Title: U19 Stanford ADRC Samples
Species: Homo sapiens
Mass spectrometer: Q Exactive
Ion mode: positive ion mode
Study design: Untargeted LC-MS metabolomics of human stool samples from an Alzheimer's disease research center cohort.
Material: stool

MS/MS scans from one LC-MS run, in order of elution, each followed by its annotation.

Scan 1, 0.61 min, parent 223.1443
DOMINANT, > 20 % | 55.055 [C4H7+ (loss of C8H12N2O2)], 101.060 [C5H9O2+ (loss of C7H10N2)], 123.092 [C7H11N2+ (loss of C5H8O2)], 223.144 [C12H19N2O2+ precursor]
INTERMEDIATE, 5–20 % | 83.049 [C5H7O+ (loss of C7H12N2O)], 107.049 [C7H7O+ (loss of C5H12N2O)], 118.086 [C5H12NO2+ (loss of C7H7N)], 165.055, 178.087 [C10H12NO2+ (loss of C2H7N)]
MINOR, ≤ 5 % | 58.066 [C3H8N+ (loss of C9H11NO2)], 59.050 [C3H7O+ (loss of C9H12N2O)], 73.029, 79.055, 87.044, 93.070 [C7H9+ (loss of C5H10N2O2)], 102.063, 119.049, 121.065 [C8H9O+ (loss of C4H10N2O)], 124.040, 124.095, 137.108, 150.092, 176.107 [C11H14NO+ (loss of CH5NO)], 177.111, 178.123 [C11H16NO+ (loss of CH3NO)], 196.097, 204.139, 205.098, 206.082, 206.093, 206.118
Annotation: Composition C12H19N2O2+; not identified further.

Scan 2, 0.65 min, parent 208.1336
DOMINANT, > 20 % | 101.060 [C5H9O2+ (loss of C7H9N)], 108.081 [C7H10N+ (loss of C5H8O2)], 162.091 [C10H12NO+ (loss of C2H6O)], 208.134 [C12H18NO2+ precursor]
INTERMEDIATE, 5–20 % | 55.055 [C4H7+ (loss of C8H11NO2)], 59.050 [C3H7O+ (loss of C9H11NO)], 83.049 [C5H7O+ (loss of C7H11NO)], 87.044 [C4H7O2+ (loss of C8H11N)], 89.060, 100.076 [C5H10NO+ (loss of C7H8O)], 103.039, 109.084, 110.060 [C6H8NO+ (loss of C6H10O)], 123.044 [C7H7O2+ (loss of C5H11N)], 151.039, 163.096
MINOR, ≤ 5 % | 55.018, 77.060, 84.960, 93.070, 103.075 [C5H11O2+ (loss of C7H7N)], 107.086, 108.045, 120.081, 121.065, 122.060 [C7H8NO+ (loss of C5H10O)], 124.076 [C7H10NO+ (loss of C5H8O)], 148.076, 149.060, 163.123, 164.071, 177.055, 190.087, 191.118, 192.066, 192.102 [C11H14NO2+ (loss of CH4)]
Annotation: Composition C12H18NO2+; not identified further.

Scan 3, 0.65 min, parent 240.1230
DOMINANT, > 20 % | 101.060 [C5H9O2+ (loss of C7H9NO2)], 122.060 [C7H8NO+ (loss of C5H10O3)], 140.071 [C7H10NO2+ (loss of C5H8O2)], 240.123 [C12H18NO4+ precursor]
INTERMEDIATE, 5–20 % | 55.055 [C4H7+ (loss of C8H11NO4)], 83.049 [C5H7O+ (loss of C7H11NO3)], 89.060 [C4H9O2+ (loss of C8H9NO2)], 112.076 [C6H10NO+ (loss of C6H8O3)], 140.034 [C6H6NO3+ (loss of C6H12O)], 141.103, 142.050 [C6H8NO3+ (loss of C6H10O)], 180.122, 195.123, 206.093, 222.113 [C12H16NO3+ (loss of H2O)]
MINOR, ≤ 5 % | 59.050 [C3H7O+ (loss of C9H11NO3)], 70.065 [C4H8N+ (loss of C8H10O4)], 87.044 [C4H7O2+ (loss of C8H11NO2)], 95.049 [C6H7O+ (loss of C6H11NO3)], 103.039 [C4H7O3+ (loss of C8H11NO)], 111.044 [C6H7O2+ (loss of C6H11NO2)], 123.063, 133.086 [C6H13O3+ (loss of C6H5NO)], 139.087, 141.074, 152.071 [C8H10NO2+ (loss of C4H8O2)], 154.050 [C7H8NO3+ (loss of C5H10O)], 167.034 [C8H7O4+ (loss of C4H11N)], 169.097, 179.118, 194.081 [C10H12NO3+ (loss of C2H6O)], 196.097 [C10H14NO3+ (loss of C2H4O)], 223.108, 223.144, 224.092 [C11H14NO4+ (loss of CH4)], 224.103
Annotation: Likely formula C12H17NO4 ([M+H]+, ion C12H18NO4+).

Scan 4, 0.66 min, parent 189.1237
DOMINANT, > 20 % | 86.097 [C5H12N+ (loss of C3H5NO3)], 126.092 [C7H12NO+ (loss of CH5NO2)], 132.102 [C6H14NO2+ (loss of C2H3NO)], 143.118 [C7H15N2O+ (loss of CH2O2)]
INTERMEDIATE, 5–20 % | 87.100, 100.076 [C5H10NO+ (loss of C3H7NO2)], 101.060 [C5H9O2+ (loss of C3H8N2O)], 128.053, 144.102 [C7H14NO2+ (loss of CH3NO)], 172.097 [C8H14NO3+ (loss of NH3)], 174.059
MINOR, ≤ 5 % | 55.055, 72.045, 100.039 [C4H6NO2+ (loss of C4H11NO)], 133.106, 144.121, 146.064, 189.124 [C8H17N2O3+ precursor]
Annotation: Likely formula C8H16N2O3 ([M+H]+, ion C8H17N2O3+).
Structure candidates for C8H16N2O3 [M+H]+, most likely first: 0.15 Gly-Ile, CCC(C)C(NC(=O)CN)C(=O)O; 0.12 Gly-Leu, CC(C)CC(NC(=O)CN)C(=O)O; 0.73 not listed

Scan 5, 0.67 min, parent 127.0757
DOMINANT, > 20 % | 81.070 [C6H9+ (loss of CH2O2)], 85.029 [C4H5O2+ (loss of C3H6)], 127.076 [C7H11O2+ precursor]
INTERMEDIATE, 5–20 % | 57.034 [C3H5O+ (loss of C4H6O)], 71.049 [C4H7O+ (loss of C3H4O)], 79.054 [C6H7+ (loss of CH4O2)], 81.034 [C5H5O+ (loss of C2H6O)], 82.065, 83.049 [C5H7O+ (loss of C2H4O)], 84.960, 85.065 [C5H9O+ (loss of C2H2O)], 100.024, 108.045, 109.065 [C7H9O+ (loss of H2O)]
MINOR, ≤ 5 % | 55.018, 55.055, 67.055 [C5H7+ (loss of C2H4O2)], 69.070, 80.050, 82.073, 86.032, 86.993, 99.081, 100.076, 105.003, 109.029, 110.060, 118.035
Annotation: Composition C7H11O2+; not identified further.

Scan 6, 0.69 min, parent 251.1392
DOMINANT, > 20 % | 251.139 [C13H19N2O3+ precursor]
INTERMEDIATE, 5–20 % | 55.055 [C4H7+ (loss of C9H12N2O3)], 100.076 [C5H10NO+ (loss of C8H9NO2)], 101.060 [C5H9O2+ (loss of C8H10N2O)], 107.049 [C7H7O+ (loss of C6H12N2O2)], 137.046, 151.087 [C8H11N2O+ (loss of C5H8O2)], 152.071 [C8H10NO2+ (loss of C5H9NO)], 206.118 [C12H16NO2+ (loss of CH3NO)]
MINOR, ≤ 5 % | 56.050 [C3H6N+ (loss of C10H13NO3)], 59.050 [C3H7O+ (loss of C10H12N2O2)], 79.054 [C6H7+ (loss of C7H12N2O3)], 83.049 [C5H7O+ (loss of C8H12N2O2)], 87.044 [C4H7O2+ (loss of C9H12N2O)], 97.065 [C6H9O+ (loss of C7H10N2O2)], 107.086 [C8H11+ (loss of C5H8N2O3)], 111.044 [C6H7O2+ (loss of C7H12N2O)], 122.060 [C7H8NO+ (loss of C6H11NO2)], 123.044 [C7H7O2+ (loss of C6H12N2O)], 125.096 [C8H13O+ (loss of C5H6N2O2)], 127.050 [C5H7N2O2+ (loss of C8H12O)], 145.098 [C6H13N2O2+ (loss of C7H6O)], 152.090, 153.055 [C8H9O3+ (loss of C5H10N2)], 164.071 [C9H10NO2+ (loss of C4H9NO)], 165.091 [C10H13O2+ (loss of C3H6N2O)], 166.086 [C9H12NO2+ (loss of C4H7NO)], 167.082 [C8H11N2O2+ (loss of C5H8O)], 188.074, 189.091 [C12H13O2+ (loss of CH6N2O)], 205.098 [C11H13N2O2+ (loss of C2H6O)], 220.064, 233.092, 233.128 [C13H17N2O2+ (loss of H2O)], 234.112 [C13H16NO3+ (loss of NH3)], 235.144
Annotation: Composition C13H19N2O3+; not identified further.

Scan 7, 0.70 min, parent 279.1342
DOMINANT, > 20 % | 101.060 [C5H9O2+ (loss of C9H10N2O2)], 116.071 [C5H10NO2+ (loss of C9H9NO2)], 136.076 [C8H10NO+ (loss of C6H9NO3)], 279.134 [C14H19N2O4+ precursor]
INTERMEDIATE, 5–20 % | 55.055 [C4H7+], 70.065 [C4H8N+], 83.049 [C5H7O+ (loss of C9H12N2O3)], 100.076 [C5H10NO+ (loss of C9H9NO3)], 111.044 [C6H7O2+ (loss of C8H12N2O2)], 120.081 [C8H10N+ (loss of C6H9NO4)], 121.065 [C8H9O+ (loss of C6H10N2O3)], 123.044 [C7H7O2+ (loss of C7H12N2O2)], 137.046, 140.053, 162.092 [C10H12NO+ (loss of C4H7NO3)], 174.059, 179.082 [C9H11N2O2+ (loss of C5H8O2)], 180.012, 180.066 [C9H10NO3+ (loss of C5H9NO)], 181.097 [C9H13N2O2+ (loss of C5H6O2)], 186.059, 192.066 [C10H10NO3+ (loss of C4H9NO)], 194.082 [C10H12NO3+ (loss of C4H7NO)], 214.144, 216.123, 234.113 [C13H16NO3+ (loss of CH3NO)], 252.123 [C13H18NO4+ (loss of HCN)], 260.149, 261.124 [C14H17N2O3+ (loss of H2O)], 262.108 [C14H16NO4+ (loss of NH3)], 263.139
MINOR, ≤ 5 % | 72.081 [C4H10N+], 81.034 [C5H5O+ (loss of C9H14N2O3)], 97.029 [C5H5O2+ (loss of C9H14N2O2)], 113.060 [C6H9O2+ (loss of C8H10N2O2)], 134.060 [C8H8NO+ (loss of C6H11NO3)]
Annotation: Composition C14H19N2O4+; not identified further.

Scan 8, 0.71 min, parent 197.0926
DOMINANT, > 20 % | 55.055 [C4H7+ (loss of C5H6N2O3)], 73.029 [C3H5O2+ (loss of C6H8N2O)], 83.049 [C5H7O+ (loss of C4H6N2O2)], 85.029 [C4H5O2+ (loss of C5H8N2O)], 97.029 [C5H5O2+ (loss of C4H8N2O)], 97.040 [C4H5N2O+ (loss of C5H8O2)], 101.060 [C5H9O2+ (loss of C4H4N2O)], 108.081 [C7H10N+ (loss of C2H3NO3)], 136.076 [C8H10NO+ (loss of CH3NO2)], 137.071 [C7H9N2O+ (loss of C2H4O2)], 137.108, 151.039 [C8H7O3+ (loss of CH6N2)], 151.087 [C8H11N2O+ (loss of CH2O2)], 167.082 [C8H11N2O2+ (loss of CH2O)], 178.086, 179.082 [C9H11N2O2+ (loss of H2O)], 179.118, 197.093 [C9H13N2O3+ precursor]
INTERMEDIATE, 5–20 % | 89.042, 95.049 [C6H7O+ (loss of C3H6N2O2)], 96.044 [C5H6NO+ (loss of C4H7NO2)], 99.044, 109.065 [C7H9O+ (loss of C2H4N2O2)], 112.076 [C6H10NO+ (loss of C3H3NO2)], 125.060 [C7H9O2+ (loss of C2H4N2O)], 135.081, 137.060 [C8H9O2+ (loss of CH4N2O)], 139.076, 145.050, 150.091, 152.071 [C8H10NO2+ (loss of CH3NO)], 168.040, 169.098 [C8H13N2O2+ (loss of CO)], 179.070, 180.066 [C9H10NO3+ (loss of NH3)], 180.102
Annotation: Composition C9H13N2O3+; not identified further.

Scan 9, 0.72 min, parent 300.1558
DOMINANT, > 20 % | 282.145 [C13H20N3O4+ (loss of H2O)], 300.156 [C13H22N3O5+ precursor]
INTERMEDIATE, 5–20 % | 101.060 [C5H9O2+ (loss of C8H13N3O3)], 126.092 [C7H12NO+ (loss of C6H10N2O4)], 144.102 [C7H14NO2+ (loss of C6H8N2O3)], 154.098 [C7H12N3O+ (loss of C6H10O4)], 182.093 [C8H12N3O2+ (loss of C5H10O3)]
MINOR, ≤ 5 % | 55.055 [C4H7+], 70.065, 82.065 [C5H8N+], 83.049 [C5H7O+], 84.081, 86.060, 87.044 [C4H7O2+], 89.060 [C4H9O2+], 98.097 [C6H12N+], 100.076 [C5H10NO+], 111.055, 112.076, 114.066 [C4H8N3O+ (loss of C9H14O4)], 116.071, 130.087, 140.071, 145.105, 154.087 [C8H12NO2+ (loss of C5H10N2O3)], 156.102, 168.113, 170.093, 183.096, 184.097, 196.108 [C9H14N3O2+ (loss of C4H8O3)], 201.124 [C9H17N2O3+ (loss of C4H5NO2)], 214.119 [C9H16N3O3+ (loss of C4H6O2)], 254.150, 283.129, 283.148
Annotation: Tentative composition C13H22N3O5+.

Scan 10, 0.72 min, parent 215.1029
DOMINANT, > 20 % | 137.071 [C7H9N2O+ (loss of C2H6O3)], 179.082 [C9H11N2O2+ (loss of 2 H2O)], 197.093 [C9H13N2O3+ (loss of H2O)]
INTERMEDIATE, 5–20 % | 97.040 [C4H5N2O+ (loss of C5H10O3)], 101.060 [C5H9O2+ (loss of C4H6N2O2)], 108.081 [C7H10N+ (loss of C2H5NO4)], 151.087 [C8H11N2O+ (loss of CH2O2 + H2O)], 167.082 [C8H11N2O2+ (loss of CH4O2)], 169.097 [C8H13N2O2+ (loss of CH2O2)], 180.085, 198.096
MINOR, ≤ 5 % | 55.055, 70.065, 95.049, 100.076 [C5H10NO+ (loss of C4H5NO3)], 109.029, 112.076 [C6H10NO+ (loss of C3H5NO3)], 114.128, 136.076 [C8H10NO+ (loss of CH5NO3)], 151.099, 152.071, 169.050, 169.061 [C7H9N2O3+ (loss of C2H6O)], 170.081, 198.077 [C9H12NO4+ (loss of NH3)], 215.103 [C9H15N2O4+ precursor]
Annotation: Likely formula C9H14N2O4 ([M+H]+, ion C9H15N2O4+).
Structure candidates for C9H14N2O4 [M+H]+, most likely first: 0.09 O=C(O)CCCC1OCC2NC(=O)NC21 (in silico); 0.04 O=C1NC(O)C=CN1C1CCC(CO)O1; 0.03 O=C(O)CCC1(C2CC2)NC(O)NC1=O; 0.84 not listed

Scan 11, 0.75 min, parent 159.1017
DOMINANT, > 20 % | 97.065 [C6H9O+ (loss of C2H6O2)], 112.076, 113.964, 141.091 [C8H13O2+ (loss of H2O)]
INTERMEDIATE, 5–20 % | 55.935, 72.937, 81.070 [C6H9+ (loss of C2H6O3)], 84.081, 95.086 [C7H11+ (loss of CH2O2 + H2O)], 98.068, 100.039, 100.076, 113.060 [C6H9O2+ (loss of C2H6O)], 113.079, 123.081 [C8H11O+ (loss of 2 H2O)], 128.035, 128.951, 131.975, 140.071
MINOR, ≤ 5 % | 55.018 [C3H3O+ (loss of C5H12O2)], 71.049 [C4H7O+ (loss of C4H8O2)], 87.044, 88.969, 90.948, 98.060, 107.951, 114.037, 115.039 [C5H7O3+ (loss of C3H8)], 135.946, 141.055, 141.959, 142.095, 142.123, 146.962
Annotation: Likely formula C8H14O3 ([M+H]+, ion C8H15O3+).

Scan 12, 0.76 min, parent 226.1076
DOMINANT, > 20 % | 226.108 [C11H16NO4+ precursor]
INTERMEDIATE, 5–20 % | 82.065 [C5H8N+ (loss of C6H8O4)], 126.055 [C6H8NO2+ (loss of C5H8O2)], 208.097 [C11H14NO3+ (loss of H2O)]
MINOR, ≤ 5 % | 55.055 [C4H7+ (loss of C7H9NO4)], 59.050, 70.066, 83.049 [C5H7O+ (loss of C6H9NO3)], 100.076 [C5H10NO+ (loss of C6H6O3)], 101.060 [C5H9O2+ (loss of C6H7NO2)], 116.071 [C5H10NO2+ (loss of C6H6O2)], 127.039 [C6H7O3+ (loss of C5H9NO)], 127.059, 138.092 [C8H12NO+ (loss of C3H4O3)], 152.071 [C8H10NO2+ (loss of C3H6O2)], 163.039 [C9H7O3+ (loss of C2H9NO)], 166.086 [C9H12NO2+ (loss of C2H4O2)], 182.081 [C9H12NO3+ (loss of C2H4O)], 190.087 [C11H12NO2+ (loss of 2 H2O)], 191.034, 207.113, 209.101, 209.129
Annotation: Composition C11H16NO4+; not identified further.

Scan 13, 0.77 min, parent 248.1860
DOMINANT, > 20 % | 85.065 [C5H9O+ (loss of C7H17NO3)], 109.065 [C7H9O+ (loss of C5H17NO3)], 112.076, 125.096 [C8H13O+ (loss of C4H13NO3)], 127.076 [C7H11O2+ (loss of C5H15NO2)], 149.083, 155.107 [C9H15O2+ (loss of C3H11NO2)], 156.102, 167.107 [C10H15O2+ (loss of C2H11NO2)], 184.097, 185.118 [C10H17O3+ (loss of C2H9NO)]
INTERMEDIATE, 5–20 % | 55.055 [C4H7+ (loss of C8H19NO4)], 86.097, 95.086 [C7H11+ (loss of C5H15NO4)], 97.065 [C6H9O+ (loss of C6H17NO3)], 100.076, 101.060 [C5H9O2+ (loss of C7H17NO2)], 107.086 [C8H11+ (loss of C4H15NO4)], 113.096 [C7H13O+ (loss of C5H13NO3)], 116.071, 121.101 [C9H13+ (loss of C3H13NO4)], 128.053, 135.092, 149.096 [C10H13O+ (loss of C2H13NO3)], 156.109, 166.086, 168.110, 169.086, 174.058, 186.121, 202.108, 203.128 [C10H19O4+ (loss of C2H7N)], 220.061, 224.928, 230.140, 231.113
Annotation: Composition C12H26NO4+; not identified further.

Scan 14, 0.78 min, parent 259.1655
DOMINANT, > 20 % | 101.060 [C5H9O2+ (loss of C7H14N2O2)], 259.165 [C12H23N2O4+ precursor]
INTERMEDIATE, 5–20 % | 121.065 [C8H9O+ (loss of C4H14N2O3)]
MINOR, ≤ 5 % | 55.055 [C4H7+], 59.050 [C3H7O+], 70.065 [C4H8N+ (loss of C8H15NO4)], 81.034, 83.049 [C5H7O+ (loss of C7H16N2O3)], 84.045 [C4H6NO+ (loss of C8H17NO3)], 84.081, 86.097 [C5H12N+ (loss of C7H11NO4)], 95.049, 98.060, 99.044, 100.076 [C5H10NO+ (loss of C7H13NO3)], 102.063, 116.071, 128.071, 130.087, 132.102 [C6H14NO2+ (loss of C6H9NO2)], 138.092, 140.035, 142.086, 159.113 [C7H15N2O2+ (loss of C5H8O2)], 178.087, 196.097, 197.129 [C10H17N2O2+ (loss of C2H6O2)], 198.113 [C10H16NO3+ (loss of C2H7NO)], 207.102, 216.123 [C10H18NO4+ (loss of C2H5N)], 224.092, 229.068, 242.102, 242.139 [C12H20NO4+ (loss of NH3)], 242.175, 243.134 [C11H19N2O4+ (loss of CH4)]
Annotation: Composition C12H23N2O4+; not identified further.

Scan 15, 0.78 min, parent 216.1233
DOMINANT, > 20 % | 138.092 [C8H12NO+ (loss of C2H6O3)], 198.113 [C10H16NO3+ (loss of H2O)]
INTERMEDIATE, 5–20 % | 130.050 [C5H8NO3+ (loss of C5H10O)], 152.107 [C9H14NO+ (loss of CH2O2 + H2O)], 180.102 [C10H14NO2+ (loss of 2 H2O)], 199.116, 216.123 [C10H18NO4+ precursor]
MINOR, ≤ 5 % | 81.034, 84.045, 100.076, 102.055, 112.076, 114.037, 128.053, 139.095, 148.061 [C5H10NO4+ (loss of C5H8)], 189.070, 197.093, 198.077
Annotation: Likely formula C10H17NO4 ([M+H]+, ion C10H18NO4+).
Structure candidates for C10H17NO4 [M+H]+, most likely first: 0.20 2-(cyclopentylamino)pentanedioic acid, O=C(O)CCC(NC1CCCC1)C(=O)O; 0.80 not listed

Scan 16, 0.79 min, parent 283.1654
DOMINANT, > 20 % | 283.165 [C14H23N2O4+ precursor]
INTERMEDIATE, 5–20 % | 83.061 [C4H7N2+], 101.060 [C5H9O2+ (loss of C9H14N2O2)], 183.113 [C9H15N2O2+ (loss of C5H8O2)]
MINOR, ≤ 5 % | 55.055 [C4H7+], 59.050 [C3H7O+], 83.049 [C5H7O+], 87.044, 89.060, 105.070 [C8H9+ (loss of C6H14N2O4)], 125.071 [C6H9N2O+ (loss of C8H14O3)], 128.053, 134.097 [C9H12N+ (loss of C5H11NO4)], 146.093, 152.071 [C8H10NO2+ (loss of C6H13NO2)], 174.059, 184.117, 211.090, 238.071, 265.118, 266.138 [C14H20NO4+ (loss of NH3)]
Annotation: Tentative composition C14H23N2O4+.
Structure candidates for C14H23N2O4 [M]+, most likely first: 0.16 Cc1n(CCCCC(=O)O)cc[n+]1CCCCC(=O)O (in silico); 0.84 not listed

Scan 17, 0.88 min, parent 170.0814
DOMINANT, > 20 % | 110.060 [C6H8NO+ (loss of C2H4O2)], 112.076 [C6H10NO+ (loss of C2H2O2)], 124.076 [C7H10NO+ (loss of CH2O2)], 152.071 [C8H10NO2+ (loss of H2O)], 170.081 [C8H12NO3+ precursor]
INTERMEDIATE, 5–20 % | 81.070 [C6H9+ (loss of C2H3NO3)], 95.086 [C7H11+ (loss of CHNO3)], 96.081 [C6H10N+ (loss of C2H2O3)], 97.065 [C6H9O+ (loss of C2H3NO2)], 100.112, 109.065 [C7H9O+ (loss of CH3NO2)], 111.044 [C6H7O2+ (loss of C2H5NO)], 111.081 [C7H11O+ (loss of CHNO2)], 123.081, 125.079, 134.060 [C8H8NO+ (loss of 2 H2O)], 141.091, 153.074, 153.091
MINOR, ≤ 5 % | 79.054 [C6H7+ (loss of C2H5NO3)], 83.049 [C5H7O+ (loss of C3H5NO2)], 88.076 [C4H10NO+ (loss of C4H2O2)], 88.953, 89.071, 93.070 [C7H9+ (loss of CH3NO3)], 95.049 [C6H7O+ (loss of C2H5NO2)], 100.076, 106.065 [C7H8N+ (loss of CH2O2 + H2O)], 107.049 [C7H7O+ (loss of CH5NO2)], 107.086, 111.064, 125.060 [C7H9O2+ (loss of CH3NO)], 137.024, 139.039 [C7H7O3+ (loss of CH5N)], 148.977, 151.075
Annotation: Composition C8H12NO3+; not identified further.

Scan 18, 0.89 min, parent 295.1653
DOMINANT, > 20 % | 55.055 [C4H7+], 101.060 [C5H9O2+ (loss of C10H14N2O2)], 177.103 [C10H13N2O+ (loss of C5H10O3)], 195.113 [C10H15N2O2+ (loss of C5H8O2)], 295.165 [C15H23N2O4+ precursor]
INTERMEDIATE, 5–20 % | 83.049 [C5H7O+], 122.060 [C7H8NO+ (loss of C8H15NO3)], 149.108 [C9H13N2+ (loss of C6H10O4)]
MINOR, ≤ 5 % | 56.058, 59.050 [C3H7O+], 102.063, 106.999, 107.049, 128.053, 140.053, 152.068, 170.081, 174.059, 175.076, 178.087, 178.106, 186.059, 187.062, 189.070, 190.087, 196.117, 197.090, 249.124, 277.155
Annotation: Composition C15H23N2O4+; not identified further.
